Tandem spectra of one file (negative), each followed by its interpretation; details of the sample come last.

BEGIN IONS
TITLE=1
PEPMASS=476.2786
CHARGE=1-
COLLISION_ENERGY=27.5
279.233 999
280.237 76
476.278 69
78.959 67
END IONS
Level 3: LPE 18:2 | C23H44NO7P | [M-H]-. Double-bond position and branching are not determined.
Annotated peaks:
m/z 78.959 O3P-
m/z 279.233 C18H31O2-
m/z 476.278 precursor

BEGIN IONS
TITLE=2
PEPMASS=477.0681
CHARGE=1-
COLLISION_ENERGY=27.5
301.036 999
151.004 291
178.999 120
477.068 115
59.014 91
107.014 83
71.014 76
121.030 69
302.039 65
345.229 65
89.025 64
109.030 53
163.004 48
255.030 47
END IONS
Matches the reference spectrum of Quercetin-3-O-glucuronide. Formula C21H18O13, ion [M-H]-, structure c1c(O)cc2oc(-c3ccc(O)c(O)c3)c(OC3OC(C(=O)O)C(O)C(O)C3O)c(=O)c2c1O. Regioisomers cannot be ruled out by MS2.
Annotated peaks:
m/z 59.014 C2H3O2-
m/z 71.014 C3H3O2-
m/z 109.030 C6H5O2-
m/z 121.030 C7H5O2-
m/z 301.036 C15H9O7-
m/z 477.068 precursor

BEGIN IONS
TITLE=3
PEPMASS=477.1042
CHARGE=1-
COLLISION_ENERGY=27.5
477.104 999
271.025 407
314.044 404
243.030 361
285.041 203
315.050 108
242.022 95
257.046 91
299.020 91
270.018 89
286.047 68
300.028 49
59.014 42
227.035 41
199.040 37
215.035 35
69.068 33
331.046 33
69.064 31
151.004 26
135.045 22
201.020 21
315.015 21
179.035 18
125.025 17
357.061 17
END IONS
Isorhamnetin-3-O-glucoside, C22H22O12, [M-H]-, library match (level 2). SMILES COc1cc(-c2oc3cc(O)cc(O)c3c(=O)c2OC2OC(CO)C(O)C(O)C2O)ccc1O Regioisomers cannot be ruled out by MS2.
Annotated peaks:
m/z 199.040 C12H7O3-
m/z 215.035 C12H7O4-
m/z 227.035 C13H7O4-
m/z 243.030 C13H7O5-
m/z 257.046 C14H9O5-
m/z 285.041 C15H9O6-
m/z 286.047 C15H10O6-•
m/z 300.028 C15H8O7-•
m/z 314.044 C16H10O7-•
m/z 315.050 C16H11O7-
m/z 477.104 precursor

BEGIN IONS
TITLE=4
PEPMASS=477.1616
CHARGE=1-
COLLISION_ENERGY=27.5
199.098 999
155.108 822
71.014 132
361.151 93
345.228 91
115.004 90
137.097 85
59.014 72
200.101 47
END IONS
Ion formula C20H29O13-; adduct and structure open. Confidence 0.99.
Annotated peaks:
m/z 59.014 C2H3O2-
m/z 71.014 C3H3O2-
m/z 115.004 C4H3O4-
m/z 137.097 C9H13O-
m/z 155.108 C9H15O2-
m/z 199.098 C10H15O4-
m/z 361.151 C16H25O9-

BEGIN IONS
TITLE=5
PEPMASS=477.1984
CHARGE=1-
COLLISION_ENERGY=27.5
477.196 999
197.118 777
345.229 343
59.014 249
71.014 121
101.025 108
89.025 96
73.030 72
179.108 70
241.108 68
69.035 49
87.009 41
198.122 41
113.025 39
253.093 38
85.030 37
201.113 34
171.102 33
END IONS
Ion formula C21H33O12-; adduct and structure open. Confidence 0.99.
Annotated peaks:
m/z 59.014 C2H3O2-
m/z 69.035 C4H5O-
m/z 71.014 C3H3O2-
m/z 73.030 C3H5O2-
m/z 85.030 C4H5O2-
m/z 87.009 C3H3O3-
m/z 89.025 C3H5O3-
m/z 101.025 C4H5O3-
m/z 113.025 C5H5O3-
m/z 171.102 C9H15O3-
m/z 179.108 C11H15O2-
m/z 197.118 C11H17O3-
m/z 201.113 C10H17O4-
m/z 241.108 C12H17O5-
m/z 253.093 C9H17O8-
m/z 345.229 C18H33O6-
m/z 477.196 precursor

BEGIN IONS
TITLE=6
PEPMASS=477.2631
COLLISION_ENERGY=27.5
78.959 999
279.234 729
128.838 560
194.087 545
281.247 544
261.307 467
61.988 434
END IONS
No annotation.

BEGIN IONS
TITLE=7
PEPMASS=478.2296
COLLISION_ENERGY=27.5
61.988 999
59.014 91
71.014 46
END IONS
No confident match or formula.

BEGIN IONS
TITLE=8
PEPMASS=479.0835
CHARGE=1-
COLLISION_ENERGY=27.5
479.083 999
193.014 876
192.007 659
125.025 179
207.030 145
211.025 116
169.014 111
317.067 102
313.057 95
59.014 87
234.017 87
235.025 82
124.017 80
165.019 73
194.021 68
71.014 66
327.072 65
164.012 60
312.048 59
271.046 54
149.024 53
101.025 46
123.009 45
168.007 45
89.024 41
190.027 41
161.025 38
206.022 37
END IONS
Likely formula C21H20O13 ([M-H]-, ion C21H19O13-). Likely class: Benzene and substituted derivatives. Confidence 0.98.
Annotated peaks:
m/z 59.014 C2H3O2-
m/z 71.014 C3H3O2-
m/z 89.024 C3H5O3-
m/z 101.025 C4H5O3-
m/z 125.025 C6H5O3-
m/z 149.024 C8H5O3-
m/z 161.025 C9H5O3-
m/z 165.019 C8H5O4-
m/z 169.014 C7H5O5-
m/z 193.014 C9H5O5-
m/z 207.030 C10H7O5-
m/z 211.025 C9H7O6-
m/z 235.025 C11H7O6-
m/z 271.046 C11H11O8-
m/z 313.057 C13H13O9-
m/z 317.067 C16H13O7-
m/z 327.072 C14H15O9-
m/z 479.083 precursor

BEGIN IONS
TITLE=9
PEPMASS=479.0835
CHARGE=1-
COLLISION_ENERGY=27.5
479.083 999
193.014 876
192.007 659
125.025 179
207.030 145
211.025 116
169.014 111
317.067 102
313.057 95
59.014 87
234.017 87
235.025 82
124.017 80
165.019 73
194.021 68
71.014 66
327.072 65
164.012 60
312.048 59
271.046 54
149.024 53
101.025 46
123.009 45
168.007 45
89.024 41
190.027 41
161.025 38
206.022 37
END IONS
Likely formula C21H20O13 ([M-H]-, ion C21H19O13-). Confidence 0.98.
Annotated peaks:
m/z 59.014 C2H3O2-
m/z 71.014 C3H3O2-
m/z 89.024 C3H5O3-
m/z 101.025 C4H5O3-
m/z 125.025 C6H5O3-
m/z 149.024 C8H5O3-
m/z 161.025 C9H5O3-
m/z 165.019 C8H5O4-
m/z 169.014 C7H5O5-
m/z 193.014 C9H5O5-
m/z 207.030 C10H7O5-
m/z 211.025 C9H7O6-
m/z 235.025 C11H7O6-
m/z 271.046 C11H11O8-
m/z 313.057 C13H13O9-
m/z 317.067 C16H13O7-
m/z 327.072 C14H15O9-
m/z 479.083 precursor

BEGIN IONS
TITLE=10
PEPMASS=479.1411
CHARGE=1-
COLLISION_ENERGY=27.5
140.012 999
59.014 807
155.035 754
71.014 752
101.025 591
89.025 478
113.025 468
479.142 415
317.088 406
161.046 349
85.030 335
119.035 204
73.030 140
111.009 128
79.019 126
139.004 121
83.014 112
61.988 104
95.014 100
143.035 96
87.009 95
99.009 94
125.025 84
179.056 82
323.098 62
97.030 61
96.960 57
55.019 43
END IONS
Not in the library, but it fragments like 3-[4-(beta-D-Glucopyranosyloxy)-3,5-dimethoxyphenyl]-2-propen-1-yl beta-D-glucopyranoside (COc1cc(C=CCOC2OC(CO)C(O)C(O)C2O)cc(OC)c1OC1OC(CO)C(O)C(O)C1O) offset by -54.0470 = -C4H6. Formula C19H28O14, [M-H]-. The formula is firmer than the structure.
Annotated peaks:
m/z 55.019 C3H3O-
m/z 59.014 C2H3O2-
m/z 71.014 C3H3O2-
m/z 73.030 C3H5O2-
m/z 79.019 C5H3O-
m/z 83.014 C4H3O2-
m/z 85.030 C4H5O2-
m/z 87.009 C3H3O3-
m/z 89.025 C3H5O3-
m/z 95.014 C5H3O2-
m/z 97.030 C5H5O2-
m/z 99.009 C4H3O3-
m/z 101.025 C4H5O3-
m/z 111.009 C5H3O3-
m/z 113.025 C5H5O3-
m/z 119.035 C4H7O4-
m/z 125.025 C6H5O3-
m/z 140.012 C6H4O4-•
m/z 143.035 C6H7O4-
m/z 155.035 C7H7O4-
m/z 161.046 C6H9O5-
m/z 479.142 precursor

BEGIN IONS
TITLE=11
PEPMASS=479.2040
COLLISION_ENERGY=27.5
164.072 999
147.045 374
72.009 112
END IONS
Not annotated.

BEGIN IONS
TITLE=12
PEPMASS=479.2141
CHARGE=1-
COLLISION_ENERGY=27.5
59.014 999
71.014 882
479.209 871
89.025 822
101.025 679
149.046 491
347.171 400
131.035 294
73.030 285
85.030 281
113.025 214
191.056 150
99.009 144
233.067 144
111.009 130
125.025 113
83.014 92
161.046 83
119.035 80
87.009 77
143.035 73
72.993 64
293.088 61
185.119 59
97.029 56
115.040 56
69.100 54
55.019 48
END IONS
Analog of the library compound (CC1(C)C2CC=C(COC3OC(COC4OCC(O)(CO)C4O)C(O)C(O)C3O)C1C2); mass difference +34.0055, +H2O2. That gives C21H36O12 ([M-H]-). Likely change: two hydroxyls across a double bond. Treat the relationship as a lead only.
Annotated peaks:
m/z 55.019 C3H3O-
m/z 59.014 C2H3O2-
m/z 71.014 C3H3O2-
m/z 72.993 C2HO3-
m/z 73.030 C3H5O2-
m/z 83.014 C4H3O2-
m/z 85.030 C4H5O2-
m/z 87.009 C3H3O3-
m/z 89.025 C3H5O3-
m/z 97.029 C5H5O2-
m/z 99.009 C4H3O3-
m/z 101.025 C4H5O3-
m/z 111.009 C5H3O3-
m/z 113.025 C5H5O3-
m/z 115.040 C5H7O3-
m/z 119.035 C4H7O4-
m/z 125.025 C6H5O3-
m/z 131.035 C5H7O4-
m/z 143.035 C6H7O4-
m/z 149.046 C5H9O5-
m/z 161.046 C6H9O5-
m/z 185.119 C10H17O3-
m/z 191.056 C7H11O6-
m/z 233.067 C9H13O7-
m/z 293.088 C11H17O9-
m/z 347.171 C16H27O8-
m/z 479.209 precursor

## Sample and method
Study organism: Clematis chinensis
Mass spectrometer: Q Exactive
Project: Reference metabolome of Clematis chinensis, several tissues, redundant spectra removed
